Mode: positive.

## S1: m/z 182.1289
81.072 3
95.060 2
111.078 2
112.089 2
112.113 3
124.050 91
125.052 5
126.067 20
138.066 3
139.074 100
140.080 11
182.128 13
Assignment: Ion C9H16N3O+, likely [M+H]+ of C9H15N3O; structure open. (p = 0.98). RT = 3.3 min.
Peak formulas, by exact mass: 124.050 = C5H6N3O+ loss of C4H10 | 126.067 = C5H8N3O+ loss of C4H8 | 139.074 = C6H9N3O+• | 182.128 = precursor

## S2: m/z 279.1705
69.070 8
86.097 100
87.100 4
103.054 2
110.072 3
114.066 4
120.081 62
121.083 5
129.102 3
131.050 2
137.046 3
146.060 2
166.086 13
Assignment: [M+H]+ of H-Leu-Phe-OH (C15H22N2O3); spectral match. CC(C)CC(N)C(=O)NC(Cc1ccccc1)C(=O)O Regioisomers cannot be ruled out by MS2. (Organic acids and derivatives > Carboxylic acids and derivatives). RT = 3.3 min.
Peak formulas, by exact mass: 69.070 = C5H9+ | 86.097 = C5H12N+ | 120.081 = C8H10N+ | 129.102 = C6H13N2O+ | 166.086 = C9H12NO2+

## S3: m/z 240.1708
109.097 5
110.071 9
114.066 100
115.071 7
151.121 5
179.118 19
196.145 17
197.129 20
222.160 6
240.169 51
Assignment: Ion formula C12H22N3O2+; adduct and structure open. (p = 0.95). RT = 3.3 min.
Peak formulas, by exact mass: 110.071 = C5H8N3+ | 114.066 = C4H8N3O+ | 179.118 = C10H15N2O+ loss of C2H7NO | 196.145 = C10H18N3O+ loss of C2H4O | 197.129 = C10H17N2O2+ loss of C2H5N | 222.160 = C12H20N3O+ loss of H2O | 240.169 = precursor

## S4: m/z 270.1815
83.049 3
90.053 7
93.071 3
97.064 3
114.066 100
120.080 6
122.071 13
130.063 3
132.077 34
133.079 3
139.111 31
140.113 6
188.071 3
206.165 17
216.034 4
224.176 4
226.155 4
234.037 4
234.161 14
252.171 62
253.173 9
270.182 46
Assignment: Ion C13H24N3O3+, likely [M+H]+ of C13H23N3O3; structure open. (p = 0.73). RT = 3.5 min.
Peak formulas, by exact mass: 114.066 = C4H8N3O+ | 120.080 = C8H10N+ | 122.071 = C6H8N3+ | 132.077 = C4H10N3O2+ | 139.111 = C9H15O+ | 206.165 = C12H20N3+ loss of CH2O2 + H2O | 224.176 = C12H22N3O+ loss of CH2O2 | 226.155 = C11H20N3O2+ loss of C2H4O | 252.171 = C13H22N3O2+ loss of H2O | 270.182 = precursor

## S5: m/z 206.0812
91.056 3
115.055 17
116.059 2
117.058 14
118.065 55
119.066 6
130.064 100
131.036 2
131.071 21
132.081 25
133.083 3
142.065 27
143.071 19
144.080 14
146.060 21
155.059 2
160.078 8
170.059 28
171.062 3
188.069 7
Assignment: Putatively Indolelactic acid (C11H11NO3, [M+H]+): O=C(O)C(O)Cc1c[nH]c2ccccc12. Compound class: Organoheterocyclic compounds / Indoles and derivatives. RT = 3.5 min.
Peak formulas, by exact mass: 115.055 = C9H7+ loss of C2H5NO3 | 118.065 = C8H8N+ (piece *c1c[nH]c2ccccc12) | 130.064 = C9H8N+ indolylmethyl (quinolinium) | 132.081 = C9H10N+ (piece *Cc1c[nH]c2ccccc12) | 142.065 = C10H8N+ loss of CH2O2 + H2O | 144.080 = C10H10N+ loss of CH2O3 | 146.060 = C9H8NO+ loss of C2H4O2 | 170.059 = C11H8NO+ loss of 2 H2O

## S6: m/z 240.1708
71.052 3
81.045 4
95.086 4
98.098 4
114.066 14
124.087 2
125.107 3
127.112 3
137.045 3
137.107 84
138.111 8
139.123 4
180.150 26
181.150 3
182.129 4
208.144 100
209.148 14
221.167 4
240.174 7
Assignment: Ion C12H22N3O2+, likely [M+H]+ of C12H21N3O2; structure open. (p = 0.97). RT = 3.6 min.
Peak formulas, by exact mass: 81.045 = C4H5N2+ | 95.086 = C7H11+ | 114.066 = C4H8N3O+ | 137.107 = C8H13N2+ | 180.150 = C10H18N3+ loss of C2H4O2 | 208.144 = C11H18N3O+ loss of CH4O

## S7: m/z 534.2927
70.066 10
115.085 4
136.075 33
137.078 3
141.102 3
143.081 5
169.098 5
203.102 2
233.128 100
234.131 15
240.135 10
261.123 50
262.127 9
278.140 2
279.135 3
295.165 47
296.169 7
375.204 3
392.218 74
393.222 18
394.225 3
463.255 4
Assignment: Ion C26H40N5O7+, likely [M+H]+ of C26H39N5O7; structure open. Likely class: Polypeptides. (p = 0.99). RT = 3.6 min.
Possible structures for C26H39N5O7 [M+H]+ (probability): CC(C)CC(NC(=O)C(Cc1ccc(O)cc1)NC(=O)C1CCCN1C(=O)C(C)NC(=O)C(C)N)C(=O)O (in silico): 0.13 | CCC(C)C(NC(=O)C(Cc1ccc(O)cc1)NC(=O)C1CCCN1C(=O)C(C)NC(=O)C(C)N)C(=O)O (in silico): 0.07 | something else: 0.80
Peak formulas, by exact mass: 70.066 = C4H8N+ | 136.075 = C8H10NO+ | 143.081 = C6H11N2O2+ | 169.098 = C8H13N2O2+ | 233.128 = C13H17N2O2+ | 240.135 = C11H18N3O3+ | 261.123 = C14H17N2O3+ | 295.165 = C15H23N2O4+ | 392.218 = C20H30N3O5+

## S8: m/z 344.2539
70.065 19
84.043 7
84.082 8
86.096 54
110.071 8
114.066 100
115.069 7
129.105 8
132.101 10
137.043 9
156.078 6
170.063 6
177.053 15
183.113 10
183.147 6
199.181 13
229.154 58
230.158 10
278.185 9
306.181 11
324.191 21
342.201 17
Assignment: Ion C17H34N3O4+, likely [M+H]+ of C17H33N3O4; structure open. (p = 0.96). RT = 3.7 min.
Peak formulas, by exact mass: 70.065 = C4H8N+ | 86.096 = C5H12N+ | 110.071 = C5H8N3+ | 114.066 = C4H8N3O+ | 183.113 = C9H15N2O2+ | 199.181 = C11H23N2O+ | 229.154 = C11H21N2O3+

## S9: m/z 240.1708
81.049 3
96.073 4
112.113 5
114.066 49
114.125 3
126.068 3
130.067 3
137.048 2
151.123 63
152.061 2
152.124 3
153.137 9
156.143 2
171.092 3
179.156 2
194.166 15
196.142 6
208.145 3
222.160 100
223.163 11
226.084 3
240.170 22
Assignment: Ion C12H22N3O2+, likely [M+H]+ of C12H21N3O2; structure open. (p = 0.93). RT = 3.7 min.
Peak formulas, by exact mass: 112.113 = C7H14N+ | 114.066 = C4H8N3O+ | 151.123 = C9H15N2+ loss of C3H7NO2 | 194.166 = C11H20N3+ loss of CH2O2 | 222.160 = C12H20N3O+ loss of H2O | 240.170 = precursor

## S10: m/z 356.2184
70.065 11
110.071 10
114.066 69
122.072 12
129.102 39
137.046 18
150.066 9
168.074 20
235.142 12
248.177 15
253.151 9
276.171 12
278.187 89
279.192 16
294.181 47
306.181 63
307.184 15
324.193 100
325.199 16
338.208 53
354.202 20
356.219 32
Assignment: Ion C17H30N3O5+, likely [M+H]+ of C17H29N3O5; structure open. (p = 0.88). RT = 3.7 min.
Peak formulas, by exact mass: 70.065 = C4H8N+ | 110.071 = C5H8N3+ | 114.066 = C4H8N3O+ | 122.072 = C8H10O+• | 129.102 = C6H13N2O+ | 150.066 = C7H8N3O+ | 248.177 = C16H24O2+• | 276.171 = C15H22N3O2+ loss of C2H8O3 | 278.187 = C15H24N3O2+ loss of C2H6O3 | 294.181 = C15H24N3O3+ loss of C2H6O2 | 306.181 = C16H24N3O3+ loss of CH6O2 | 324.193 = C16H26N3O4+ loss of CH4O | 338.208 = C17H28N3O4+ loss of H2O | 356.219 = precursor

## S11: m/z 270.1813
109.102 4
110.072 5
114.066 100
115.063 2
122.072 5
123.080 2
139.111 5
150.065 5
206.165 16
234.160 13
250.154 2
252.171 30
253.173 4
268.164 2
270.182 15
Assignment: Ion C13H24N3O3+, likely [M+H]+ of C13H23N3O3; structure open. (p = 0.77). RT = 3.7 min.
Peak formulas, by exact mass: 109.102 = C8H13+ | 110.072 = C5H8N3+ | 114.066 = C4H8N3O+ | 206.165 = C12H20N3+ loss of CH2O2 + H2O | 234.160 = C13H20N3O+ loss of 2 H2O | 252.171 = C13H22N3O2+ loss of H2O | 270.182 = precursor

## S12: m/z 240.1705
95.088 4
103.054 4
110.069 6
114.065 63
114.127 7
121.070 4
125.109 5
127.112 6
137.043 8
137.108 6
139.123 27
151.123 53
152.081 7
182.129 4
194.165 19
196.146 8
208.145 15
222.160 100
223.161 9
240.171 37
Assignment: Ion C12H22N3O2+, likely [M+H]+ of C12H21N3O2; structure open. (p = 0.93). RT = 3.8 min.
Peak formulas, by exact mass: 103.054 = C8H7+ | 114.065 = C4H8N3O+ | 114.127 = C7H16N+ | 127.112 = C8H15O+ | 137.108 = C8H13N2+ | 139.123 = C8H15N2+ | 151.123 = C9H15N2+ loss of C3H7NO2 | 152.081 = C7H10N3O+ loss of C5H12O | 182.129 = C9H16N3O+ loss of C3H6O | 194.165 = C11H20N3+ loss of CH2O2 | 208.145 = C11H18N3O+ loss of CH4O | 222.160 = C12H20N3O+ loss of H2O | 240.171 = precursor

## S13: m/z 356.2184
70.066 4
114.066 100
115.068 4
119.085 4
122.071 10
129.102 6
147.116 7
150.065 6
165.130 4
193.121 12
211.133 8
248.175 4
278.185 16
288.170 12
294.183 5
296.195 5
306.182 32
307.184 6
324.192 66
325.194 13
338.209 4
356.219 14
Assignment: Ion formula C17H30N3O5+; adduct and structure open. (p = 0.91). RT = 3.8 min.
Peak formulas, by exact mass: 114.066 = C4H8N3O+ | 122.071 = C6H8N3+ | 129.102 = C6H13N2O+ | 147.116 = C11H15+ | 150.065 = C7H8N3O+ | 193.121 = C10H15N3O+• | 211.133 = C12H19O3+ | 288.170 = C16H22N3O2+ loss of CH8O3 | 306.182 = C16H24N3O3+ loss of CH6O2 | 324.192 = C16H26N3O4+ loss of CH4O | 356.219 = precursor

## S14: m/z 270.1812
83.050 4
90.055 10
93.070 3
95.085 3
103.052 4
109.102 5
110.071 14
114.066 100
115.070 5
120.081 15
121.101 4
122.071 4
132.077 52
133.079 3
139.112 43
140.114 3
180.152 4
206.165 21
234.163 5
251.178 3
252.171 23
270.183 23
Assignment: Ion C13H24N3O3+, likely [M+H]+ of C13H23N3O3; structure open. Likely class: Carboxylic acids and derivatives. (p = 0.77). RT = 3.8 min.
Peak formulas, by exact mass: 90.055 = C3H8NO2+ | 109.102 = C8H13+ | 110.071 = C5H8N3+ | 114.066 = C4H8N3O+ | 120.081 = C8H10N+ | 132.077 = C4H10N3O2+ | 139.112 = C9H15O+ | 206.165 = C12H20N3+ loss of CH2O2 + H2O | 252.171 = C13H22N3O2+ loss of H2O | 270.183 = precursor

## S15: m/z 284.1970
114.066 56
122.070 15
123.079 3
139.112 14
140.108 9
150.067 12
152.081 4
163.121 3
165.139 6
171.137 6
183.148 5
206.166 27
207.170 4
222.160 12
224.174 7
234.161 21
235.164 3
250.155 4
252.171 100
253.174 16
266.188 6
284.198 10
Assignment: Ion C14H26N3O3+, likely [M+H]+ of C14H25N3O3; structure open. (p = 0.93). RT = 3.8 min.
Peak formulas, by exact mass: 114.066 = C4H8N3O+ | 139.112 = C9H15O+ | 140.108 = C8H14NO+ | 150.067 = C7H8N3O+ | 152.081 = C7H10N3O+ | 165.139 = C10H17N2+ | 171.137 = C10H19O2+ | 222.160 = C12H20N3O+ loss of C2H6O2 | 250.155 = C13H20N3O2+ loss of CH6O | 252.171 = C13H22N3O2+ loss of CH4O | 284.198 = precursor

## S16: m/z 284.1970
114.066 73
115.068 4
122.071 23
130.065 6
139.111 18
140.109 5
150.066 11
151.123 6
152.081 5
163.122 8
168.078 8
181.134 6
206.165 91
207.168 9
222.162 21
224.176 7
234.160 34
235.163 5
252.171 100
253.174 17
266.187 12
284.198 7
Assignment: Ion C14H26N3O3+, likely [M+H]+ of C14H25N3O3; structure open. (p = 0.72). RT = 3.8 min.
Peak formulas, by exact mass: 114.066 = C4H8N3O+ | 122.071 = C6H8N3+ | 130.065 = C9H8N+ | 139.111 = C9H15O+ | 150.066 = C7H8N3O+ | 151.123 = C9H15N2+ | 152.081 = C7H10N3O+ | 163.122 = C10H15N2+ | 181.134 = C10H17N2O+ | 206.165 = C12H20N3+ loss of C2H6O3 | 224.176 = C12H22N3O+ loss of C2H4O2 | 234.160 = C13H20N3O+ loss of CH6O2 | 252.171 = C13H22N3O2+ loss of CH4O | 266.187 = C14H24N3O2+ loss of H2O | 284.198 = precursor

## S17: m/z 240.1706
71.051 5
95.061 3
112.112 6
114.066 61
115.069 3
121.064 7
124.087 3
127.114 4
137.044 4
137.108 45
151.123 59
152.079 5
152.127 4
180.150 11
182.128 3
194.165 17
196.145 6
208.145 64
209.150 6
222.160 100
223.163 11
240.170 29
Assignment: Ion C12H22N3O2+, likely [M+H]+ of C12H21N3O2; structure open. (p = 0.92). RT = 3.8 min.
Peak formulas, by exact mass: 112.112 = C7H14N+ | 114.066 = C4H8N3O+ | 137.108 = C8H13N2+ | 151.123 = C9H15N2+ loss of C3H7NO2 | 180.150 = C10H18N3+ loss of C2H4O2 | 194.165 = C11H20N3+ loss of CH2O2 | 196.145 = C10H18N3O+ loss of C2H4O | 208.145 = C11H18N3O+ loss of CH4O | 222.160 = C12H20N3O+ loss of H2O | 240.170 = precursor

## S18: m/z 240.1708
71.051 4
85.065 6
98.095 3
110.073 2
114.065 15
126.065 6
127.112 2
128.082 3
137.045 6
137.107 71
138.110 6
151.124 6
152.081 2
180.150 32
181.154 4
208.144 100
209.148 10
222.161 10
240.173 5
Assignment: Ion C12H22N3O2+, likely [M+H]+ of C12H21N3O2; structure open. (p = 0.96). RT = 3.9 min.
Peak formulas, by exact mass: 85.065 = C5H9O+ | 114.065 = C4H8N3O+ | 126.065 = C5H8N3O+ | 137.107 = C8H13N2+ | 180.150 = C10H18N3+ loss of C2H4O2 | 208.144 = C11H18N3O+ loss of CH4O | 222.161 = C12H20N3O+ loss of H2O | 240.173 = precursor

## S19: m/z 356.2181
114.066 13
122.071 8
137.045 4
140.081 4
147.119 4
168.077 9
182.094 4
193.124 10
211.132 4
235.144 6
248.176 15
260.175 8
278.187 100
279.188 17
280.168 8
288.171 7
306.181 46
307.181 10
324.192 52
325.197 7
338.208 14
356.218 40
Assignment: Ion C17H30N3O5+, likely [M+H]+ of C17H29N3O5; structure open. (p = 0.92). RT = 3.9 min.
Peak formulas, by exact mass: 114.066 = C4H8N3O+ | 122.071 = C6H8N3+ | 140.081 = C6H10N3O+ | 168.077 = C7H10N3O2+ | 235.144 = C13H19N2O2+ | 248.176 = C14H22N3O+ | 260.175 = C15H22N3O+ loss of C2H8O4 | 278.187 = C15H24N3O2+ loss of C2H6O3 | 288.171 = C16H22N3O2+ loss of CH8O3 | 306.181 = C16H24N3O3+ loss of CH6O2 | 324.192 = C16H26N3O4+ loss of CH4O | 338.208 = C17H28N3O4+ loss of H2O | 356.218 = precursor

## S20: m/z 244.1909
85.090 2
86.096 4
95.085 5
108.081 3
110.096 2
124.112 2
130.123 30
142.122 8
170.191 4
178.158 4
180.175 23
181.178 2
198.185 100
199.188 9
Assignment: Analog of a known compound (CC(C)CC(NCCCCCC(=O)O)C(=O)O); mass difference -1.9793, +CH2 -O. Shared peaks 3, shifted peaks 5. Formula C13H25NO3, [M+H]+. The link is tentative. RT = 4.0 min.
Peak formulas, by exact mass: 86.096 = C5H12N+ | 95.085 = C7H11+ | 124.112 = C8H14N+ | 130.123 = C7H16NO+ | 180.175 = C12H22N+ loss of CH2O2 + H2O | 198.185 = C12H24NO+ loss of CH2O2

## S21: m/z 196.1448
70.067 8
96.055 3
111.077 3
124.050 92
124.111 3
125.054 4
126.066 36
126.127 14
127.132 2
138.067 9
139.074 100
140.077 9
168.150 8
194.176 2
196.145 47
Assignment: Ion C10H18N3O+, likely [M+H]+ of C10H17N3O; structure open. (p = 0.91). RT = 4.0 min.
Possible structures for C10H17N3O [M+H]+ (probability): CCCCCC=C1C(=O)NC(=N)N1C (in silico): 0.15 | 4-[[methyl(pentyl)amino]methylidene]-1H-imidazol-5-one, CCCCCN(C)C=C1N=CNC1=O: 0.06 | 2-amino-4-methyl-5-(3-methylbutyl)-1H-pyrimidin-6-one, Cc1nc(N)[nH]c(=O)c1CCC(C)C: 0.04 | something else: 0.75
Peak formulas, by exact mass: 124.050 = C5H6N3O+ loss of C5H12 | 126.066 = C5H8N3O+ loss of C5H10 | 126.127 = C8H16N+ loss of C2H2N2O | 138.067 = C6H8N3O+ loss of C4H10 | 139.074 = C6H9N3O+• | 168.150 = C9H18N3+ loss of CO | 196.145 = precursor

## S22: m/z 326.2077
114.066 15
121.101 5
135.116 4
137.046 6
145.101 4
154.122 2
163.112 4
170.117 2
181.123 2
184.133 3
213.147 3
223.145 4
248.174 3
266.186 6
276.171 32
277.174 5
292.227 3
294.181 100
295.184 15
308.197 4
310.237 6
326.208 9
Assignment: Tentative composition C16H28N3O4+. (p = 0.59). RT = 4.0 min.
Peak formulas, by exact mass: 114.066 = C4H8N3O+ | 121.101 = C9H13+ | 266.186 = C14H24N3O2+ loss of C2H4O2 | 276.171 = C15H22N3O2+ loss of CH6O2 | 294.181 = C15H24N3O3+ loss of CH4O | 308.197 = C16H26N3O3+ loss of H2O | 326.208 = precursor

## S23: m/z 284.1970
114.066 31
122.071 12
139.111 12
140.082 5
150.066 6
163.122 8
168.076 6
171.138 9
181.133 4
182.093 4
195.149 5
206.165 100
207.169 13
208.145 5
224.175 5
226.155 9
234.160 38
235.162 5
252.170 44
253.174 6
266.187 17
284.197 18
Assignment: Ion C14H26N3O3+, likely [M+H]+ of C14H25N3O3; structure open. (p = 0.74). RT = 4.1 min.
Peak formulas, by exact mass: 114.066 = C4H8N3O+ | 122.071 = C6H8N3+ | 139.111 = C9H15O+ | 140.082 = C6H10N3O+ | 150.066 = C7H8N3O+ | 163.122 = C10H15N2+ | 168.076 = C7H10N3O2+ | 171.138 = C10H19O2+ | 182.093 = C8H12N3O2+ | 195.149 = C11H19N2O+ loss of C3H7NO2 | 206.165 = C12H20N3+ loss of C2H6O3 | 208.145 = C11H18N3O+ loss of C3H8O2 | 224.175 = C12H22N3O+ loss of C2H4O2 | 226.155 = C11H20N3O2+ loss of C3H6O | 234.160 = C13H20N3O+ loss of CH6O2 | 252.170 = C13H22N3O2+ loss of CH4O | 266.187 = C14H24N3O2+ loss of H2O | 284.197 = precursor

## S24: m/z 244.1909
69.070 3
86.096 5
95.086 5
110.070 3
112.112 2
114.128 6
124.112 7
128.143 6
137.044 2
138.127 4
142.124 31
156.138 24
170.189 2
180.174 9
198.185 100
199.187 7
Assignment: Ion C13H26NO3+, likely [M+H]+ of C13H25NO3; structure open. Likely class: Carboxylic acids and derivatives. (p = 1.00). RT = 4.1 min.
Peak formulas, by exact mass: 86.096 = C5H12N+ | 95.086 = C7H11+ | 114.128 = C7H16N+ | 124.112 = C8H14N+ | 128.143 = C8H18N+ | 138.127 = C9H16N+ | 156.138 = C9H18NO+ loss of C4H8O2 | 180.174 = C12H22N+ loss of CH2O2 + H2O | 198.185 = C12H24NO+ loss of CH2O2

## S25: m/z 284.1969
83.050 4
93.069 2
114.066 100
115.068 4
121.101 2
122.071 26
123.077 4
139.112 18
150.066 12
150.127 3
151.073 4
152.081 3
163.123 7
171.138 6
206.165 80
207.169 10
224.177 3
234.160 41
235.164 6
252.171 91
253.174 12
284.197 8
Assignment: Ion C14H26N3O3+, likely [M+H]+ of C14H25N3O3; structure open. (p = 0.96). RT = 4.1 min.
Peak formulas, by exact mass: 114.066 = C4H8N3O+ | 122.071 = C6H8N3+ | 139.112 = C9H15O+ | 150.066 = C7H8N3O+ | 163.123 = C10H15N2+ | 171.138 = C10H19O2+ | 206.165 = C12H20N3+ loss of C2H6O3 | 234.160 = C13H20N3O+ loss of CH6O2 | 252.171 = C13H22N3O2+ loss of CH4O | 284.197 = precursor

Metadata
Source given for the study: food metagenome
Instrument: maXis
Preparation in this study: Ethanol extraction of food and beverage samples; C18 reversed-phase UHPLC; Bruker maXis Impact Q-TOF; positive polarity LC-MS/MS with ramped collision energies.
Sample: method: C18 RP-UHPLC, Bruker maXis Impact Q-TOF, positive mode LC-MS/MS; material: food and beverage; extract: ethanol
Dataset: Global Foodomics dataset 3500
Accession: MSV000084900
